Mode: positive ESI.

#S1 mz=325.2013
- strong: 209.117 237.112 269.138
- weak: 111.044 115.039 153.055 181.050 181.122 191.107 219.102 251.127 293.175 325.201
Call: Tentative composition C18H29O5+. Confidence 0.84. Observed at 601 s.
Peak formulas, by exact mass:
- 325.201 C18H29O5+ (precursor)
- 293.175 C17H25O4+ (loss of CH4O)
- 269.138 C14H21O5+ (loss of C4H8)
- 237.112 C13H17O4+ (loss of C5H12O)
- 209.117 C12H17O3+ (loss of C6H12O2)
- 191.107 C12H15O2+ (loss of C6H14O3)
- 181.050 C9H9O4+ (loss of C9H20O)
- 153.055 C8H9O3+ (loss of C10H20O2)
- 111.044 C6H7O2+

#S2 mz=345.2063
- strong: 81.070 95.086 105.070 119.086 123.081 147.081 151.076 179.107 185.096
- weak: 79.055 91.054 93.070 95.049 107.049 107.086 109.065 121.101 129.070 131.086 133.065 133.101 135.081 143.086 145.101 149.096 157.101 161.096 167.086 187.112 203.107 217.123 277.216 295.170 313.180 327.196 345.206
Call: Composition C21H29O4+; not identified further. Confidence 1.00. Observed at 598 s.
Peak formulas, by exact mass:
- 345.206 C21H29O4+ (precursor)
- 327.196 C21H27O3+ (loss of H2O)
- 313.180 C20H25O3+ (loss of CH4O)
- 295.170 C20H23O2+ (loss of CH6O2)
- 217.123 C14H17O2+ (loss of C7H12O2)
- 203.107 C13H15O2+ (loss of C8H14O2)
- 187.112 C13H15O+ (loss of C8H14O3)
- 185.096 C13H13O+ (loss of C8H16O3)
- 179.107 C11H15O2+ (loss of C10H14O2)
- 167.086 C13H11+ (loss of C8H18O4)
- 161.096 C11H13O+ (loss of C10H16O3)
- 157.101 C12H13+ (loss of C9H16O4)
- 151.076 C9H11O2+ (loss of C12H18O2)
- 149.096 C10H13O+ (loss of C11H16O3)
- 147.081 C10H11O+ (loss of C11H18O3)
- 145.101 C11H13+
- 143.086 C11H11+
- 135.081 C9H11O+
- 133.101 C10H13+
- 133.065 C9H9O+
- 131.086 C10H11+
- 129.070 C10H9+
- 123.081 C8H11O+
- 121.101 C9H13+
- 119.086 C9H11+
- 109.065 C7H9O+
- 107.086 C8H11+
- 107.049 C7H7O+
- 105.070 C8H9+
- 95.086 C7H11+
- 95.049 C6H7O+
- 93.070 C7H9+
- 91.054 C7H7+
- 81.070 C6H9+
- 79.055 C6H7+

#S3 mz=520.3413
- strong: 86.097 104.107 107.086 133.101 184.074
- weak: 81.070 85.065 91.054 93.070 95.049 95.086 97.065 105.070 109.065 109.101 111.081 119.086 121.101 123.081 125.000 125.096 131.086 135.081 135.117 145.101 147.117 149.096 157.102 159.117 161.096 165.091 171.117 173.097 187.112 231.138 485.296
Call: Fragments are those of a lysophosphatidylcholine. Mass fits LPC 18:2, C26H50NO7P, as [M+H]+. Observed at 594 s.
Peak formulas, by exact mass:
- 231.138 C15H19O2+
- 187.112 C13H15O+
- 184.074 C5H15NO4P+
- 173.097 C12H13O+
- 171.117 C13H15+
- 165.091 C10H13O2+
- 161.096 C11H13O+
- 159.117 C12H15+
- 157.102 C12H13+
- 149.096 C10H13O+
- 147.117 C11H15+
- 145.101 C11H13+
- 135.117 C10H15+
- 135.081 C9H11O+
- 133.101 C10H13+
- 131.086 C10H11+
- 125.096 C8H13O+
- 125.000 C2H6O4P+
- 123.081 C8H11O+
- 121.101 C9H13+
- 119.086 C9H11+
- 111.081 C7H11O+
- 109.101 C8H13+
- 109.065 C7H9O+
- 107.086 C8H11+
- 105.070 C8H9+
- 104.107 C5H14NO+
- 97.065 C6H9O+
- 95.086 C7H11+
- 95.049 C6H7O+
- 93.070 C7H9+
- 91.054 C7H7+
- 86.097 C5H12N+
- 85.065 C5H9O+
- 81.070 C6H9+

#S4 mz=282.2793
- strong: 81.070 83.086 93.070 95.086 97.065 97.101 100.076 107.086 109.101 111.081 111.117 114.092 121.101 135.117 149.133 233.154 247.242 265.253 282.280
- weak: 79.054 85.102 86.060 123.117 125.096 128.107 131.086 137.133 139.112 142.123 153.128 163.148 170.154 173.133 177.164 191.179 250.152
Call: Composition C18H36NO+; not identified further. Likely class: Fatty Acyls. Confidence 1.00. Observed at 607 s.
Peak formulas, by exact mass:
- 282.280 C18H36NO+ (precursor)
- 265.253 C18H33O+ (loss of NH3)
- 247.242 C18H31+ (loss of H2O + NH3)
- 170.154 C10H20NO+ (loss of C8H16)
- 153.128 C10H17O+ (loss of C8H19N)
- 149.133 C11H17+ (loss of C7H19NO)
- 142.123 C8H16NO+ (loss of C10H20)
- 139.112 C9H15O+ (loss of C9H21N)
- 137.133 C10H17+ (loss of C8H19NO)
- 135.117 C10H15+ (loss of C8H21NO)
- 128.107 C7H14NO+ (loss of C11H22)
- 125.096 C8H13O+ (loss of C10H23N)
- 123.117 C9H15+ (loss of C9H21NO)
- 121.101 C9H13+ (loss of C9H23NO)
- 114.092 C6H12NO+ (loss of C12H24)
- 111.117 C8H15+ (loss of C10H21NO)
- 111.081 C7H11O+ (loss of C11H25N)
- 109.101 C8H13+ (loss of C10H23NO)
- 107.086 C8H11+ (loss of C10H25NO)
- 100.076 C5H10NO+ (loss of C13H26)
- 97.101 C7H13+ (loss of C11H23NO)
- 97.065 C6H9O+ (loss of C12H27N)
- 95.086 C7H11+ (loss of C11H25NO)
- 93.070 C7H9+ (loss of C11H27NO)
- 86.060 C4H8NO+ (loss of C14H28)
- 85.102 C6H13+ (loss of C12H23NO)
- 83.086 C6H11+ (loss of C12H25NO)
- 81.070 C6H9+
- 79.054 C6H7+

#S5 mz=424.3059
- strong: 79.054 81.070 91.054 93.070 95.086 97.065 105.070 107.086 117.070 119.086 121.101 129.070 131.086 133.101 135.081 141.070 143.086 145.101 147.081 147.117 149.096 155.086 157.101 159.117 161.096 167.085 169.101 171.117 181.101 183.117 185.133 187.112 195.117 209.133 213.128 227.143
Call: Ion C24H42NO5+, likely [M+NH4]+ of C24H38O5; structure open. Confidence 0.95. Observed at 603 s.
Peak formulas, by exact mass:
- 227.143 C16H19O+ (loss of C8H23NO4)
- 213.128 C15H17O+
- 209.133 C16H17+
- 195.117 C15H15+
- 187.112 C13H15O+
- 185.133 C14H17+
- 183.117 C14H15+
- 181.101 C14H13+
- 171.117 C13H15+
- 169.101 C13H13+
- 167.085 C13H11+
- 161.096 C11H13O+
- 159.117 C12H15+
- 157.101 C12H13+
- 155.086 C12H11+
- 149.096 C10H13O+
- 147.117 C11H15+
- 147.081 C10H11O+
- 145.101 C11H13+
- 143.086 C11H11+
- 141.070 C11H9+
- 135.081 C9H11O+
- 133.101 C10H13+
- 131.086 C10H11+
- 129.070 C10H9+
- 121.101 C9H13+
- 119.086 C9H11+
- 117.070 C9H9+
- 107.086 C8H11+
- 105.070 C8H9+
- 97.065 C6H9O+
- 95.086 C7H11+
- 93.070 C7H9+
- 91.054 C7H7+
- 81.070 C6H9+
- 79.054 C6H7+

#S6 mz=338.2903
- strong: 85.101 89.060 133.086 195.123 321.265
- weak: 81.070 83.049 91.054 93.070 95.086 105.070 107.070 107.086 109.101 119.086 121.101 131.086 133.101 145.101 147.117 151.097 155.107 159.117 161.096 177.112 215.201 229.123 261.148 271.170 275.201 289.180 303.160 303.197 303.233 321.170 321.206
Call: Ion C17H40NO5+, likely [M+NH4]+ of C17H36O5; structure open. Likely class: Organooxygen compounds. Confidence 0.94. Observed at 596 s.
Peak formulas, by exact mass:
- 321.265 C17H37O5+ (loss of NH3)
- 195.123 C8H19O5+ (loss of C9H21N)
- 159.117 C12H15+ (loss of C5H25NO5)
- 155.107 C9H15O2+ (loss of C8H25NO3)
- 151.097 C6H15O4+ (loss of C11H25NO)
- 147.117 C11H15+ (loss of C6H25NO5)
- 145.101 C11H13+ (loss of C6H27NO5)
- 133.101 C10H13+
- 131.086 C10H11+
- 121.101 C9H13+
- 119.086 C9H11+
- 109.101 C8H13+
- 107.086 C8H11+
- 107.070 C4H11O3+
- 105.070 C8H9+
- 95.086 C7H11+
- 93.070 C7H9+
- 91.054 C7H7+
- 85.101 C6H13+
- 83.049 C5H7O+
- 81.070 C6H9+
Structure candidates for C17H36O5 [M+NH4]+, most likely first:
- 0.34 2-[2-[2-(2-nonoxyethoxy)ethoxy]ethoxy]ethanol, CCCCCCCCCOCCOCCOCCOCCO
- 0.06 2-[2-[2-[2-(7-methyloctoxy)ethoxy]ethoxy]ethoxy]ethanol, CC(C)CCCCCCOCCOCCOCCOCCO
- 0.60 other

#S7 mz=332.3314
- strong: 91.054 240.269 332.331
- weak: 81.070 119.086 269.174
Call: Benzyl-dimethyl-tetradecylammonium, CCCCCCCCCCCCCC[N+](C)(C)Cc1ccccc1 or a close isomer (C23H42N, [M]+). Likely class: Benzene and substituted derivatives. Confidence 0.94. Observed at 606 s.
Peak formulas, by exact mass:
- 332.331 C23H42N+ (precursor)
- 240.269 C16H34N+ (loss of C7H8)
- 91.054 C7H7+
Structure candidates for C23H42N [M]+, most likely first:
- 0.94 Benzyl-dimethyl-tetradecylammonium, CCCCCCCCCCCCCC[N+](C)(C)Cc1ccccc1
- 0.06 other

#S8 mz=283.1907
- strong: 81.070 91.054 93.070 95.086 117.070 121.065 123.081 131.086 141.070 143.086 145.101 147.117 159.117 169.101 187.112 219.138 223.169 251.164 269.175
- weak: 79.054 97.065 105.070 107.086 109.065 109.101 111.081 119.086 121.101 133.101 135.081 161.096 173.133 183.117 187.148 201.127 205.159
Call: Ion C16H27O4+, likely [M+H]+ of C16H26O4; structure open. Confidence 0.78. Observed at 593 s.
Peak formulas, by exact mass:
- 269.175 C15H25O4+ (loss of CH2)
- 251.164 C15H23O3+ (loss of CH4O)
- 223.169 C14H23O2+ (loss of C2H4O2)
- 219.138 C14H19O2+ (loss of C2H8O2)
- 205.159 C14H21O+ (loss of C2H6O3)
- 201.127 C14H17O+ (loss of C2H10O3)
- 187.148 C14H19+ (loss of C2H8O4)
- 187.112 C13H15O+ (loss of C3H12O3)
- 183.117 C14H15+ (loss of C2H12O4)
- 173.133 C13H17+ (loss of C3H10O4)
- 169.101 C13H13+ (loss of C3H14O4)
- 147.117 C11H15+ (loss of C5H12O4)
- 145.101 C11H13+ (loss of C5H14O4)
- 143.086 C11H11+ (loss of C5H16O4)
- 141.070 C11H9+ (loss of C5H18O4)
- 135.081 C9H11O+ (loss of C7H16O3)
- 133.101 C10H13+ (loss of C6H14O4)
- 131.086 C10H11+ (loss of C6H16O4)
- 123.081 C8H11O+ (loss of C8H16O3)
- 121.101 C9H13+ (loss of C7H14O4)
- 121.065 C8H9O+ (loss of C8H18O3)
- 119.086 C9H11+ (loss of C7H16O4)
- 117.070 C9H9+ (loss of C7H18O4)
- 111.081 C7H11O+ (loss of C9H16O3)
- 109.101 C8H13+ (loss of C8H14O4)
- 109.065 C7H9O+ (loss of C9H18O3)
- 107.086 C8H11+ (loss of C8H16O4)
- 105.070 C8H9+ (loss of C8H18O4)
- 97.065 C6H9O+ (loss of C10H18O3)
- 95.086 C7H11+ (loss of C9H16O4)
- 93.070 C7H9+ (loss of C9H18O4)
- 91.054 C7H7+ (loss of C9H20O4)
- 81.070 C6H9+
- 79.054 C6H7+

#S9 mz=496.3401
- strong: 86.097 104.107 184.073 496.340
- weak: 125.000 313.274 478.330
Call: lysophosphatidylcholine; LPC 16:0; C24H50NO7P; [M+H]+. Branching and the place of the chain on the backbone are not determined. Observed at 603 s.
Peak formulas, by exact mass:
- 496.340 C24H51NO7P+ (precursor)
- 478.330 C24H49NO6P+ (loss of H2O)
- 184.073 C5H15NO4P+
- 125.000 C2H6O4P+
- 104.107 C5H14NO+
- 86.097 C5H12N+

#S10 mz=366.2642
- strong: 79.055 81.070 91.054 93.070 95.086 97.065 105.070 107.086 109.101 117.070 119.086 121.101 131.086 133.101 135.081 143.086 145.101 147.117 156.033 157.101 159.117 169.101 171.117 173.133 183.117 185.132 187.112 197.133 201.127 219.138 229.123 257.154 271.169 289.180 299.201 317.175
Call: Ion C21H36NO4+, likely [M+NH4]+ of C21H32O4; structure open. Confidence 0.93. Observed at 599 s.
Peak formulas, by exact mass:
- 299.201 C20H27O2+ (loss of CH9NO2)
- 289.180 C18H25O3+ (loss of C3H11NO)
- 271.169 C18H23O2+ (loss of C3H13NO2)
- 219.138 C14H19O2+ (loss of C7H17NO2)
- 201.127 C14H17O+ (loss of C7H19NO3)
- 197.133 C15H17+ (loss of C6H19NO4)
- 187.112 C13H15O+ (loss of C8H21NO3)
- 185.132 C14H17+ (loss of C7H19NO4)
- 183.117 C14H15+ (loss of C7H21NO4)
- 173.133 C13H17+ (loss of C8H19NO4)
- 171.117 C13H15+ (loss of C8H21NO4)
- 169.101 C13H13+ (loss of C8H23NO4)
- 159.117 C12H15+
- 157.101 C12H13+
- 147.117 C11H15+
- 145.101 C11H13+
- 143.086 C11H11+
- 135.081 C9H11O+
- 133.101 C10H13+
- 131.086 C10H11+
- 121.101 C9H13+
- 119.086 C9H11+
- 117.070 C9H9+
- 109.101 C8H13+
- 107.086 C8H11+
- 105.070 C8H9+
- 97.065 C6H9O+
- 95.086 C7H11+
- 93.070 C7H9+
- 91.054 C7H7+
- 81.070 C6H9+
- 79.055 C6H7+

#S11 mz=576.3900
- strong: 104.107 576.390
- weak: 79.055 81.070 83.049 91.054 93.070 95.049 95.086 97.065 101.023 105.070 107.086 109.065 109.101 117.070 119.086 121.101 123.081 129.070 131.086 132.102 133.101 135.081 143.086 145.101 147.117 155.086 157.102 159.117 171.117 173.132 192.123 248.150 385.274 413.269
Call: Composition C33H54NO7+; not identified further. Confidence 0.99. Observed at 593 s.
Peak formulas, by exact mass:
- 576.390 C33H54NO7+ (precursor)
- 413.269 C26H37O4+ (loss of C7H17NO3)
- 385.274 C25H37O3+ (loss of C8H17NO4)
- 248.150 C11H22NO5+
- 192.123 C8H18NO4+
- 171.117 C13H15+
- 159.117 C12H15+
- 157.102 C12H13+
- 147.117 C11H15+
- 145.101 C11H13+
- 143.086 C11H11+
- 135.081 C9H11O+
- 133.101 C10H13+
- 132.102 C6H14NO2+
- 131.086 C10H11+
- 129.070 C10H9+
- 121.101 C9H13+
- 119.086 C9H11+
- 117.070 C9H9+
- 109.101 C8H13+
- 107.086 C8H11+
- 105.070 C8H9+
- 104.107 C5H14NO+
- 101.023 C4H5O3+
- 95.086 C7H11+
- 95.049 C6H7O+
- 93.070 C7H9+
- 91.054 C7H7+
- 83.049 C5H7O+
- 81.070 C6H9+
- 79.055 C6H7+

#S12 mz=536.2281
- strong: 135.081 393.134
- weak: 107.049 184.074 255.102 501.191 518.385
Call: Ion C30H34NO8+, likely [M+NH4]+ of C30H30O8; structure open. Likely class: Benzene and substituted derivatives. Confidence 0.97. Observed at 598 s.
Peak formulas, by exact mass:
- 393.134 C23H21O6+ (loss of C7H13NO2)
- 135.081 C9H11O+
- 107.049 C7H7O+

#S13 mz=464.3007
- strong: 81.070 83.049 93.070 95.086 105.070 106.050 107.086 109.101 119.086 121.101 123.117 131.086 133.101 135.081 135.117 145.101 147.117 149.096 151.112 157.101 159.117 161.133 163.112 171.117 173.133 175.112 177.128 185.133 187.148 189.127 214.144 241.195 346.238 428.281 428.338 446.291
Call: No annotation. Observed at 602 s.

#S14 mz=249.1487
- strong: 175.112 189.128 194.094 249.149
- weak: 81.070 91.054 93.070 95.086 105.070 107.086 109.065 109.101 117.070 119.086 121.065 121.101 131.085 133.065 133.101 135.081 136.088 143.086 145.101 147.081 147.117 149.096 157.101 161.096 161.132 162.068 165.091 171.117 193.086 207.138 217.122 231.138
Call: Composition C15H21O3+; not identified further. Confidence 1.00. Observed at 597 s.
Peak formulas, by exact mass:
- 249.149 C15H21O3+ (precursor)
- 217.122 C14H17O2+ (loss of CH4O)
- 194.094 C11H14O3+•
- 193.086 C11H13O3+ (loss of C4H8)
- 189.128 C13H17O+ (loss of C2H4O2)
- 175.112 C12H15O+ (loss of C3H6O2)
- 171.117 C13H15+ (loss of C2H6O3)
- 161.096 C11H13O+ (loss of C4H8O2)
- 157.101 C12H13+ (loss of C3H8O3)
- 149.096 C10H13O+ (loss of C5H8O2)
- 147.117 C11H15+ (loss of C4H6O3)
- 147.081 C10H11O+ (loss of C5H10O2)
- 133.101 C10H13+ (loss of C5H8O3)
- 119.086 C9H11+ (loss of C6H10O3)
- 105.070 C8H9+ (loss of C7H12O3)

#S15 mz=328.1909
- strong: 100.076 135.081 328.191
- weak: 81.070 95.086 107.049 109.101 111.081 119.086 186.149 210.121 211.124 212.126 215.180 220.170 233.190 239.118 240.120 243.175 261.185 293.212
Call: Composition C20H26NO3+; not identified further. Likely class: Benzene and substituted derivatives. Confidence 1.00. Observed at 600 s.
Peak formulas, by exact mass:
- 328.191 C20H26NO3+ (precursor)
- 261.185 C17H25O2+ (loss of C3HNO)
- 243.175 C17H23O+ (loss of C3H3NO2)
- 135.081 C9H11O+ (loss of C11H15NO2)
- 100.076 C5H10NO+

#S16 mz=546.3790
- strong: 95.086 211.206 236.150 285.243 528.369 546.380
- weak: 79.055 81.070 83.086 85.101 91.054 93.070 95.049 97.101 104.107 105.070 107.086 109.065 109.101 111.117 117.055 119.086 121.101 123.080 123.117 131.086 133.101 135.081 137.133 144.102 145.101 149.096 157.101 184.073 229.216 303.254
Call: [M+H]+ of LDGTS 22:6, C32H51NO6 (rule-based lipid annotation). Double-bond position and branching are not determined. Observed at 604 s.
Peak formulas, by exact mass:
- 546.380 C32H52NO6+ (precursor)
- 528.369 C32H50NO5+ (loss of H2O)
- 303.254 C17H35O4+
- 285.243 C17H33O3+
- 236.150 C10H22NO5+
- 229.216 C14H29O2+
- 211.206 C14H27O+
- 149.096 C10H13O+
- 144.102 C7H14NO2+
- 137.133 C10H17+
- 135.081 C9H11O+
- 133.101 C10H13+
- 131.086 C10H11+
- 123.117 C9H15+
- 121.101 C9H13+
- 119.086 C9H11+
- 117.055 C5H9O3+
- 111.117 C8H15+
- 109.101 C8H13+
- 107.086 C8H11+
- 105.070 C8H9+
- 97.101 C7H13+
- 95.086 C7H11+
- 93.070 C7H9+
- 91.054 C7H7+
- 85.101 C6H13+
- 83.086 C6H11+
- 81.070 C6H9+

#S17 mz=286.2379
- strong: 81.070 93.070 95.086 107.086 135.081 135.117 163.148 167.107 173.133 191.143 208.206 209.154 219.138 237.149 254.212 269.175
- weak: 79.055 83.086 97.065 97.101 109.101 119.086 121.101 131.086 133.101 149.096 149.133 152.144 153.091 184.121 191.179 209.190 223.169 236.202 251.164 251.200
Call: Composition C16H32NO3+; not identified further. Confidence 1.00. Observed at 594 s.
Peak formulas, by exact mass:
- 254.212 C15H28NO2+ (loss of CH4O)
- 251.200 C16H27O2+ (loss of H2O + NH3)
- 236.202 C15H26NO+ (loss of CH6O2)
- 223.169 C14H23O2+ (loss of C2H9NO)
- 209.190 C14H25O+ (loss of C2H7NO2)
- 209.154 C13H21O2+ (loss of C3H11NO)
- 208.206 C14H26N+ (loss of C2H6O3)
- 191.179 C14H23+ (loss of C2H9NO3)
- 191.143 C13H19O+ (loss of C3H13NO2)
- 173.133 C13H17+ (loss of C3H15NO3)
- 153.091 C9H13O2+ (loss of C7H19NO)
- 152.144 C10H18N+ (loss of C6H14O3)
- 149.133 C11H17+ (loss of C5H15NO3)
- 149.096 C10H13O+ (loss of C6H19NO2)
- 135.117 C10H15+ (loss of C6H17NO3)
- 135.081 C9H11O+ (loss of C7H21NO2)
- 133.101 C10H13+ (loss of C6H19NO3)
- 131.086 C10H11+ (loss of C6H21NO3)
- 121.101 C9H13+ (loss of C7H19NO3)
- 119.086 C9H11+ (loss of C7H21NO3)
- 109.101 C8H13+ (loss of C8H19NO3)
- 107.086 C8H11+ (loss of C8H21NO3)
- 97.101 C7H13+ (loss of C9H19NO3)
- 97.065 C6H9O+ (loss of C10H23NO2)
- 95.086 C7H11+ (loss of C9H21NO3)
- 93.070 C7H9+ (loss of C9H23NO3)
- 83.086 C6H11+
- 81.070 C6H9+
- 79.055 C6H7+

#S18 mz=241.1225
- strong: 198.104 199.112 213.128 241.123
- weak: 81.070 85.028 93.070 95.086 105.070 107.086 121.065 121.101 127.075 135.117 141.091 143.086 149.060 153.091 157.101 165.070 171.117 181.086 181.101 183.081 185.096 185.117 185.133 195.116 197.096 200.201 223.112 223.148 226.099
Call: Composition C16H17O2+; not identified further. Confidence 1.00. Observed at 599 s.
Peak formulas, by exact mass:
- 241.123 C16H17O2+ (precursor)
- 223.112 C16H15O+ (loss of H2O)
- 213.128 C15H17O+ (loss of CO)
- 199.112 C14H15O+ (loss of C2H2O)
- 198.104 C14H14O+•
- 197.096 C14H13O+ (loss of C2H4O)
- 181.101 C14H13+ (loss of C2H4O2)
- 171.117 C13H15+ (loss of C3H2O2)
- 157.101 C12H13+ (loss of C4H4O2)
- 153.091 C9H13O2+ (loss of C7H4)
- 149.060 C9H9O2+ (loss of C7H8)
- 141.091 C8H13O2+ (loss of C8H4)
- 93.070 C7H9+ (loss of C9H8O2)

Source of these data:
Source given for the study: Ocean Environmental Samples
Mass spectrometer: Q Exactive
Method: Q Exactive
Title: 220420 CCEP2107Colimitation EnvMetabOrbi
